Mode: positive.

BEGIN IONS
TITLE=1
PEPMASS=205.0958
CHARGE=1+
205.0961 25 C11H13N2O2+ precursor
189.0730 10
188.0697 100 C11H10NO2+
170.0578 3
159.0891 3
147.0648 2
146.0596 11 C9H8NO+
144.0813 2 C10H10N+
118.0649 2 C8H8N+
END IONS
Level 2: Tryptophan | C11H12N2O2 | [M+H]+ | NC(Cc1c[nH]c2ccccc12)C(=O)O Alternative with the same formula: O=C(O)CNCc1c[nH]c2ccccc12. RT 68 s.

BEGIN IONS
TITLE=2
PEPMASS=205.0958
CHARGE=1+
205.0949 24 C11H13N2O2+ precursor
189.0723 9
188.1256 2
188.0684 100 C11H10NO2+
170.0575 3
160.0743 1
159.0898 3 C10H11N2+
147.0622 3
146.0579 19 C9H8NO+
145.0759 1
144.0764 4
118.0634 3 C8H8N+
END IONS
Tryptophan, C11H12N2O2, [M+H]+, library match (level 2). SMILES [nH]1cc(CC(N)C(=O)O)c2ccccc12 The spectrum does not separate it from O=C(O)CNCc1c[nH]c2ccccc12. Belongs to Organoheterocyclic compounds > Indoles and derivatives. RT 73 s.

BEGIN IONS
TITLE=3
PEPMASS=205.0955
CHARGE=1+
205.0963 22 C11H13N2O2+ precursor
189.0715 8
188.1279 2
188.0692 100 C11H10NO2+
159.0912 6 C10H11N2+
147.0628 2
146.0580 11 C9H8NO+
144.0810 3 C10H10N+
118.0613 1
END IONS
Putatively Tryptophan (C11H12N2O2, [M+H]+): NC(Cc1c[nH]c2ccccc12)C(=O)O The spectrum does not separate it from O=C(O)CNCc1c[nH]c2ccccc12. RT 76 s.

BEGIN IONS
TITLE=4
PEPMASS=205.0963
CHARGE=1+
205.0954 24 C11H13N2O2+ precursor
189.0709 10
188.0688 100 C11H10NO2+
171.0581 1
160.0897 1
159.0910 5 C10H11N2+
146.0985 1
146.0575 17
144.0783 5
132.0815 2 C9H10N+
118.0634 2 C8H8N+
END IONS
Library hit: Tryptophan; C11H12N2O2; [M+H]+; NC(Cc1c[nH]c2ccccc12)C(=O)O. Could also be O=C(O)CNCc1c[nH]c2ccccc12. RT 78 s.

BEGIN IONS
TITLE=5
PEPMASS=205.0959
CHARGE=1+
205.0955 25 C11H13N2O2+ precursor
189.1032 1
189.0726 11
188.1028 1
188.0690 100 C11H10NO2+
170.0576 3
159.0884 6
146.0573 20
144.0788 6 C10H10N+
143.0713 1
132.0782 2
118.0610 2
END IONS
[M+H]+, C11H12N2O2, NC(Cc1c[nH]c2ccccc12)C(=O)O, Tryptophan [level 2] Could also be O=C(O)CNCc1c[nH]c2ccccc12. RT 79 s.

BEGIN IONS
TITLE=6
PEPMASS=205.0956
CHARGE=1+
205.0956 21 C11H13N2O2+ precursor
189.0710 10
188.0686 100 C11H10NO2+
170.0580 2 C11H8NO+
159.0884 5
146.0584 17 C9H8NO+
144.0783 3
132.0769 3
118.0616 1
END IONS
Neutral formula C11H12N2O2 ([M+H]+); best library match Tryptophan, SMILES NC(Cc1c[nH]c2ccccc12)C(=O)O. The isomer O=C(O)CNCc1c[nH]c2ccccc12 fits about as well. Class: Indoles and derivatives. RT 81 s.

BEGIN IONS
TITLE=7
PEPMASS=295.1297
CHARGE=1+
295.1275 71 C14H19N2O5+ precursor
293.1444 15
286.3452 5
269.1960 4
266.9438 5
233.0965 3
175.0912 11
169.0586 5 C7H9N2O3+
166.0873 100 C9H12NO2+
155.0827 9 C7H11N2O2+
149.0573 13 C4H9N2O4+
136.0718 29
120.0795 47 C8H10N+
103.0663 11
END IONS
Glutamylphenylalanine, NC(CCC(=O)NC(Cc1ccccc1)C(=O)O)C(=O)O or a close isomer (C14H18N2O5, [M+H]+). Likely class: Carboxylic acids and derivatives. (p = 0.93). RT 118 s.
Ranked candidates for C14H18N2O5 [M+H]+: 0.43 Glutamylphenylalanine, NC(CCC(=O)NC(Cc1ccccc1)C(=O)O)C(=O)O; 0.05 4-amino-4-[(1-carboxy-2-phenylethyl)carbamoyl]butanoic acid, NC(CCC(=O)O)C(=O)NC(Cc1ccccc1)C(=O)O; 0.52 none of these

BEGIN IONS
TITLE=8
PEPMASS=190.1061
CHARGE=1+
190.1069 95 C8H16NO4+ precursor
173.9741 5
172.0948 25 C8H14NO3+
167.9746 11
145.1052 11
144.9530 10
144.1001 100 C7H14NO2+
143.0702 7 C7H11O3+
98.0939 9
END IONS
The ion is C8H16NO4+. (p = 1.00). RT 126 s.

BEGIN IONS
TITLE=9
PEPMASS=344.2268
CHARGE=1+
344.2240 16 C14H34NO8+ precursor
329.2027 2
328.2041 16
327.2001 100 C14H31O8+
283.1684 3
239.1496 2
221.1335 3
195.1188 2
177.1110 8 C8H17O4+ (piece *CCOCCOCCOCCO)
169.0941 1
133.0851 20 C6H13O3+ (piece *CCOCCOCCO)
89.0606 3
END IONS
Best structure, with high confidence: heptaethylene glycol, OCCOCCOCCOCCOCCOCCOCCO (C14H30O8, [M+NH4]+). Likely class: Organooxygen compounds. (p = 0.97). RT 138 s.
Ranked candidates for C14H30O8 [M+NH4]+: 0.97 heptaethylene glycol, OCCOCCOCCOCCOCCOCCOCCO; 0.03 none of these

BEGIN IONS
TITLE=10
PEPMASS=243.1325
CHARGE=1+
243.1335 100 C11H19N2O4+ precursor
225.1255 22 C11H17N2O3+
199.1312 3
198.1295 10
197.1695 4
197.1267 82 C10H17N2O2+
184.1595 3
169.1279 4
132.1000 24 C6H14NO2+
130.0661 4
129.0633 13
86.0938 23
84.0427 15 C4H6NO+
END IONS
C11H19N2O4+; most likely C11H18N2O4 as [M+H]+. No structure assigned. Likely class: Carboxylic acids and derivatives. (p = 0.82). RT 139 s.
Ranked candidates for C11H18N2O4 [M+H]+: 0.07 3-(5-butan-2-yl-3,6-dioxopiperazin-2-yl)propanoic acid, CCC(C)C1NC(=O)C(CCC(=O)O)NC1=O; 0.06 PyroglutamylIsoleucine, CCC(C)C(NC(=O)C1CCC(=O)N1)C(=O)O; 0.05 Pyroglutamylleucine, CC(C)CC(NC(=O)C1CCC(=O)N1)C(=O)O; 0.82 none of these

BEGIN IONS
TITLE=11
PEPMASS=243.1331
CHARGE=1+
243.1320 100 C11H19N2O4+ precursor
225.1205 10 C11H17N2O3+
208.0495 1
207.0624 4
199.1279 3
199.0540 1
198.1297 9
197.1269 60 C10H17N2O2+
141.0622 4
133.1013 1
132.1001 38 C6H14NO2+
129.0646 6 C5H9N2O2+
113.0674 3
86.0952 9 C5H12N+
84.0385 6
END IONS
The ion is C11H19N2O4+. Likely class: Carboxylic acids and derivatives. (p = 1.00). RT 144 s.

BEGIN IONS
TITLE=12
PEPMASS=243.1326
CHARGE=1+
243.1311 100 C11H19N2O4+ precursor
225.1501 3
225.1234 13 C11H17N2O3+
219.0523 2
198.1297 6
197.9600 1
197.1785 2
197.1270 61 C10H17N2O2+
196.2117 2
186.0740 2
142.0650 1
133.1021 2
133.0598 1
132.9950 1
132.0999 47 C6H14NO2+
113.0714 3
86.0956 5 C5H12N+
85.0455 2
84.0457 5 C4H6NO+
END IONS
Level 3: related to the [M+H]+ ion of PyroGlu-Pro, O=C1CCC(C(=O)N2CCCC2C(=O)O)N1, with +CH4 (+16.0313 Da). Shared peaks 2, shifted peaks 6. So [M+H]+ of C11H18N2O4. The link is tentative. RT 146 s.

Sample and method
Sample origin: Homo sapiens
Mass spectrometer: maXis
Preparation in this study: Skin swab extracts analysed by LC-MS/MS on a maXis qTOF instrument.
Run details: material: skin swab extract
Title: skin swabs
Repository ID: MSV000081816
